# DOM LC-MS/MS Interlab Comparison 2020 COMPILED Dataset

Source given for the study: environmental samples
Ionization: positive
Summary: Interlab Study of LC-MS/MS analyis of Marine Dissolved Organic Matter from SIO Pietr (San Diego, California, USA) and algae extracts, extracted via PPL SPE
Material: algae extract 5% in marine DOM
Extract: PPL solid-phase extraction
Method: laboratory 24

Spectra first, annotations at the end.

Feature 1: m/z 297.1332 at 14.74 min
abundant (> 50 %) at m/z 177.091 [C11H13O2+], 191.107 [C12H15O2+], 205.086 [C12H13O3+], 205.122 [C13H17O2+], 219.102 [C13H15O3+], 237.113 [C13H17O4+], 247.097 [C14H15O4+], 251.128 [C14H19O4+], 265.107 [C14H17O5+], 279.123 [C15H19O5+], 297.133 [C15H21O6+ precursor].
less abundant (15–50 %) at m/z 137.060 [C8H9O2+], 233.118 [C14H17O3+], 279.159.
Feature 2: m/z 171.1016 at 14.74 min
abundant (> 50 %) at m/z 111.080 [C7H11O+], 139.075 [C8H11O2+].
less abundant (15–50 %) at m/z 69.070 [C5H9+], 83.086 [C6H11+], 93.070 [C7H9+], 95.086 [C7H11+], 97.065 [C6H9O+], 107.086 [C8H11+], 109.101 [C8H13+], 125.096 [C8H13O+], 135.117, 153.055, 153.091 [C9H13O2+], 153.127.
Feature 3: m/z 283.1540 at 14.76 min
abundant (> 50 %) at m/z 149.096 [C10H13O+], 163.076 [C10H11O2+], 191.070, 191.107 [C12H15O2+], 205.086 [C12H13O3+], 205.122 [C13H17O2+], 223.097 [C12H15O4+], 223.133 [C13H19O3+], 233.117 [C14H17O3+], 251.092, 251.128 [C14H19O4+], 265.144 [C15H21O4+], 283.153 [C15H23O5+ precursor].
less abundant (15–50 %) at m/z 177.091 [C11H13O2+].

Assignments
1 (297.1332): C15H21O6+; most likely C15H20O6 as [M+H]+. No structure assigned.
2 (171.1016): The ion is C9H15O3+.
3 (283.1540): The ion is C15H23O5+.
